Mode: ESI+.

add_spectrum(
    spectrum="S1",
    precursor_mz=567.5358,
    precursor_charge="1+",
    ms2={97.101: (19, "C7H13+"), 109.100: (18, "C8H13+"), 111.116: (16, "C8H15+"), 121.102: (21, "C9H13+"), 123.113: 13, 135.117: (38, "C10H15+"), 149.132: (30, "C11H17+"), 157.122: (13, "C9H17O2+"), 163.149: (21, "C12H19+"), 247.243: (88, "C18H31+"), 248.247: 32, 257.248: (21, "C16H33O2+"), 265.254: (100, "C18H33O+"), 266.261: 20, 281.298: 13, 282.280: 57, 299.306: 20, 300.294: 15, 310.311: 65, 311.295: (91, "C20H39O2+"), 312.300: 26, 327.342: 15}
)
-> The ion is C36H71O4+. Likely class: Fatty Acyls. It comes off at 597 s.

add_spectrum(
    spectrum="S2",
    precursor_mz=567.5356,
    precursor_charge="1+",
    ms2={95.085: (14, "C7H11+"), 97.100: (23, "C7H13+"), 107.086: (14, "C8H11+"), 109.101: (16, "C8H13+"), 111.116: (21, "C8H15+"), 121.101: (21, "C9H13+"), 125.096: (13, "C8H13O+"), 135.117: (45, "C10H15+"), 139.113: (16, "C9H15O+"), 149.132: (44, "C11H17+"), 163.148: (18, "C12H19+"), 177.165: (15, "C13H21+"), 191.180: (16, "C14H23+"), 247.243: (97, "C18H31+"), 248.246: 21, 257.247: (16, "C16H33O2+"), 265.254: (100, "C18H33O+"), 266.257: 30, 282.281: 20, 310.314: 15, 311.296: (86, "C20H39O2+"), 312.299: 18}
)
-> Level 3: related to DG 34:1, with -CO (-27.9949 Da). Ion C36H71O4+, neutral C36H70O4. Treat the relationship as a lead only. It comes off at 603 s.

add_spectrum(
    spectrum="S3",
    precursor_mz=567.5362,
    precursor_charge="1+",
    ms2={83.085: (11, "C6H11+"), 95.085: (14, "C7H11+"), 97.100: (15, "C7H13+"), 109.100: (11, "C8H13+"), 111.116: (15, "C8H15+"), 121.100: (25, "C9H13+"), 123.116: (11, "C9H15+"), 125.096: (12, "C8H13O+"), 135.117: (37, "C10H15+"), 139.111: (18, "C9H15O+"), 149.133: (26, "C11H17+"), 163.148: (23, "C12H19+"), 177.164: (17, "C13H21+"), 191.180: (14, "C14H23+"), 247.244: (100, "C18H31+"), 248.247: 24, 257.249: (19, "C16H33O2+"), 265.254: (88, "C18H33O+"), 266.256: 21, 282.281: 21, 311.295: (88, "C20H39O2+"), 312.299: 17}
)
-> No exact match. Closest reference: DG 34:1 ([M+H]+ 595.5296), shifted by -27.9949 (-CO). Likely C36H70O4, observed as [M+H]+. Treat the relationship as a lead only. It comes off at 605 s.

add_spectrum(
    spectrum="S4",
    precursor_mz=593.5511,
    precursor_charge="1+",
    ms2={83.085: (11, "C6H11+"), 95.085: (10, "C7H11+"), 97.064: (9, "C6H9O+"), 97.100: (16, "C7H13+"), 107.084: (9, "C8H11+"), 109.101: (14, "C8H13+"), 111.080: (9, "C7H11O+"), 111.115: 15, 121.100: (20, "C9H13+"), 135.117: (35, "C10H15+"), 139.111: (9, "C9H15O+"), 149.132: (32, "C11H17+"), 153.128: (12, "C10H17O+"), 163.149: (23, "C12H19+"), 177.164: (12, "C13H21+"), 247.243: (100, "C18H31+"), 248.246: 19, 265.254: (90, "C18H33O+"), 266.257: 16, 311.296: (80, "C20H39O2+"), 312.301: 18, 590.522: 11}
)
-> The ion is C38H73O4+. Likely class: Fatty Acyls. It comes off at 601 s.

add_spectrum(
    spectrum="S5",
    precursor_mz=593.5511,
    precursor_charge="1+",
    ms2={83.084: (13, "C6H11+"), 95.084: (11, "C7H11+"), 97.100: (18, "C7H13+"), 109.100: (13, "C8H13+"), 111.116: (16, "C8H15+"), 121.101: (18, "C9H13+"), 123.116: (10, "C9H15+"), 125.095: (10, "C8H13O+"), 125.132: (8, "C9H17+"), 135.117: (32, "C10H15+"), 139.111: (11, "C9H15O+"), 149.132: (29, "C11H17+"), 153.127: (10, "C10H17O+"), 163.148: (16, "C12H19+"), 177.164: (12, "C13H21+"), 191.180: (13, "C14H23+"), 247.243: (100, "C18H31+"), 248.246: 19, 265.254: (85, "C18H33O+"), 266.256: 18, 311.295: (78, "C20H39O2+"), 312.299: 18}
)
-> The ion is C38H73O4+. It comes off at 605 s.

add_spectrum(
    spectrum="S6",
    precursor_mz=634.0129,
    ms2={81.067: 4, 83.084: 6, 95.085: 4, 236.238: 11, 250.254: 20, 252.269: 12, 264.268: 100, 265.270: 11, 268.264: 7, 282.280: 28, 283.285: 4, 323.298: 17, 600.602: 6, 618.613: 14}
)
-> Unknown. It comes off at 631 s.

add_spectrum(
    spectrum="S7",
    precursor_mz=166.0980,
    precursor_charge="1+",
    ms2={83.060: (12, "C4H7N2+ (C4H5NO lost)"), 84.043: 3, 107.056: 4, 109.077: (5, "C6H9N2+ (C2H3NO lost)"), 121.076: (6, "C7H9N2+ (CH3NO lost)"), 122.066: 3, 122.085: 4, 123.091: (12, "C7H11N2+ (HNCO lost)"), 124.051: 3, 124.087: (100, "C6H10N3+ (C2H2O lost)"), 125.079: 7, 126.071: 4, 141.068: 3, 147.091: 3, 148.089: 3, 149.071: (5, "C8H9N2O+ (NH3 lost)"), 150.073: 3, 164.083: 4}
)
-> Likely formula C8H11N3O ([M+H]+, ion C8H12N3O+). It comes off at 727 s.
Structure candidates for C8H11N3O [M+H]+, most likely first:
N-(2,4-diaminophenyl)acetamide, CC(=O)Nc1ccc(N)cc1N: 0.06
CC(=O)Nc1ccc(C)c(N)n1 (in silico): 0.05
CC(=O)Nc1nc(N)ccc1C (in silico): 0.04
CC(=O)Nc1cc(C)cc(N)n1 (in silico): 0.04
something else: 0.81

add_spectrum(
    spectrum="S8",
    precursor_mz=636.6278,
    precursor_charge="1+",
    ms2={199.031: 2, 236.235: 1, 247.241: 3, 250.255: (12, "C17H32N+"), 251.258: 2, 252.269: (13, "C17H34N+"), 253.273: 2, 264.270: (100, "C18H34N+"), 265.273: 26, 266.277: 3, 268.262: 3, 278.283: 2, 279.287: 1, 282.281: (19, "C18H36NO+"), 283.284: 4, 297.278: 2, 354.378: 2, 600.608: (4, "C41H78NO+ (2 H2O lost)"), 601.609: 2, 618.624: (8, "C41H80NO2+ (H2O lost)"), 619.627: 4, 620.625: 3}
)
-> Level 3: Cer 18:1;O2/23:0 | C41H81NO3 | [M+H]+. Double-bond positions are not determined. It comes off at 620 s.

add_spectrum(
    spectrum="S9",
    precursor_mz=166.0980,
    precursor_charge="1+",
    ms2={83.059: (23, "C4H7N2+ (C4H5NO lost)"), 95.059: (9, "C5H7N2+ (C3H5NO lost)"), 107.059: (7, "C6H7N2+ (C2H5NO lost)"), 108.066: 7, 121.073: 6, 122.083: 8, 123.091: (12, "C7H11N2+ (HNCO lost)"), 124.086: (100, "C6H10N3+ (C2H2O lost)"), 125.088: 18, 147.089: 6, 148.086: (8, "C8H10N3+ (H2O lost)"), 149.073: (14, "C8H9N2O+ (NH3 lost)"), 164.119: 5}
)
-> Likely formula C8H11N3O ([M+H]+, ion C8H12N3O+). Likely class: Organonitrogen compounds. It comes off at 726 s.
Structure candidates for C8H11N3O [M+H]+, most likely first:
N-(4,6-dimethylpyrimidin-2-yl)acetamide, CC(=O)Nc1nc(C)cc(C)n1: 0.05
N-(2,5-dimethylpyrimidin-4-yl)acetamide, CC(=O)Nc1nc(C)ncc1C (in silico): 0.05
something else: 0.90

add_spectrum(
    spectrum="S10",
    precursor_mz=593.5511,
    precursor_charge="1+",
    ms2={83.084: (10, "C6H11+"), 95.085: (12, "C7H11+"), 97.064: (10, "C6H9O+"), 97.100: (19, "C7H13+"), 109.101: (12, "C8H13+"), 111.116: (16, "C8H15+"), 121.101: (23, "C9H13+"), 123.116: (9, "C9H15+"), 125.096: (10, "C8H13O+"), 135.116: (37, "C10H15+"), 139.112: (12, "C9H15O+"), 149.133: (28, "C11H17+"), 153.127: (10, "C10H17O+"), 163.148: (21, "C12H19+"), 177.164: (13, "C13H21+"), 191.180: (12, "C14H23+"), 247.243: (100, "C18H31+"), 248.246: 21, 265.254: (88, "C18H33O+"), 266.258: 18, 311.296: (79, "C20H39O2+"), 312.299: 19}
)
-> The ion is C38H73O4+. Likely class: Fatty Acyls. It comes off at 606 s.

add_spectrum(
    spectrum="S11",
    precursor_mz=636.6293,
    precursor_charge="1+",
    ms2={224.243: 4, 236.239: (11, "C16H30N+"), 247.240: 4, 250.255: (19, "C17H32N+"), 251.258: 4, 252.270: (10, "C17H34N+"), 254.248: (6, "C16H32NO+"), 264.271: (100, "C18H34N+"), 265.273: 19, 266.282: (6, "C18H36N+"), 282.279: (13, "C18H36NO+"), 283.280: 5, 323.292: (20, "C21H39O2+"), 618.617: (10, "C41H80NO2+ (H2O lost)"), 619.634: 4}
)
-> Lipid: Cer 18:1;O2/23:0 (C41H81NO3, [M+H]+). It comes off at 633 s.

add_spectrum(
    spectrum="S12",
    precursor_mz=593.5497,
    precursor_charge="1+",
    ms2={83.085: (14, "C6H11+"), 95.085: (9, "C7H11+"), 97.100: (13, "C7H13+"), 107.085: (9, "C8H11+"), 111.080: (9, "C7H11O+"), 111.116: (22, "C8H15+"), 121.101: (17, "C9H13+"), 125.096: (9, "C8H13O+"), 135.116: (26, "C10H15+"), 149.133: (22, "C11H17+"), 163.147: (9, "C12H19+"), 165.166: (9, "C12H21+"), 167.143: (9, "C11H19O+"), 177.166: (12, "C13H21+"), 191.180: (11, "C14H23+"), 247.243: (88, "C18H31+"), 248.249: 11, 265.253: (100, "C18H33O+"), 266.257: 10, 311.296: (84, "C20H39O2+"), 312.298: 15, 590.519: 22}
)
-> The ion is C38H73O4+. Likely class: Fatty Acyls. It comes off at 597 s.

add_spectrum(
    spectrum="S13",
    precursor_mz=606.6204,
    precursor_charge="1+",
    ms2={266.285: (100, "C18H36N+"), 267.252: 4, 267.288: 20, 284.296: (14, "C18H38NO+"), 337.112: 3, 340.358: (29, "C22H46NO+"), 341.365: 6, 365.135: 4, 588.607: (27, "C40H78NO+ (H2O lost)"), 589.614: 15, 606.620: (11, "C40H80NO2+ (precursor)")}
)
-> Likely formula C40H79NO2 ([M+H]+, ion C40H80NO2+). It comes off at 592 s.
Structure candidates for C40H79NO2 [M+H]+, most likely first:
N-[(E,2S,3R)-3-hydroxyoctadec-4-en-2-yl]docosanamide, CCCCCCCCCCCCCC=CC(O)C(C)NC(=O)CCCCCCCCCCCCCCCCCCCCC: 0.30
something else: 0.70

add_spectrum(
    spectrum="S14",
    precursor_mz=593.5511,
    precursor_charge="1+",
    ms2={83.084: (10, "C6H11+"), 95.085: (11, "C7H11+"), 97.100: (19, "C7H13+"), 109.100: (11, "C8H13+"), 111.116: (17, "C8H15+"), 121.101: (22, "C9H13+"), 123.116: (10, "C9H15+"), 125.096: (10, "C8H13O+"), 125.132: (9, "C9H17+"), 135.117: (35, "C10H15+"), 139.112: (10, "C9H15O+"), 149.132: (29, "C11H17+"), 153.128: (10, "C10H17O+"), 163.148: (19, "C12H19+"), 177.164: (13, "C13H21+"), 191.180: (12, "C14H23+"), 247.243: (100, "C18H31+"), 248.246: 20, 265.254: (91, "C18H33O+"), 266.257: 17, 311.296: (81, "C20H39O2+"), 312.299: 17}
)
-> The ion is C38H73O4+. Likely class: Fatty Acyls. It comes off at 613 s.

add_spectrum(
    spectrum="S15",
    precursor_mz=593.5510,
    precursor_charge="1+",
    ms2={83.085: (12, "C6H11+"), 95.084: (13, "C7H11+"), 97.064: (10, "C6H9O+"), 97.100: (19, "C7H13+"), 107.085: (10, "C8H11+"), 109.100: (13, "C8H13+"), 111.116: (18, "C8H15+"), 121.101: (24, "C9H13+"), 125.096: (10, "C8H13O+"), 135.117: (36, "C10H15+"), 139.112: (12, "C9H15O+"), 149.132: (32, "C11H17+"), 153.127: (11, "C10H17O+"), 163.148: (21, "C12H19+"), 177.165: (12, "C13H21+"), 191.180: (13, "C14H23+"), 247.243: (100, "C18H31+"), 248.246: 19, 265.254: (89, "C18H33O+"), 266.257: 18, 311.296: (78, "C20H39O2+"), 312.299: 18}
)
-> The ion is C38H73O4+. Likely class: Fatty Acyls. It comes off at 611 s.

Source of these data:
MS platform: maXis
Run type: blank
Method: C18 RP-UPLC maXis Impact positive mode
MassIVE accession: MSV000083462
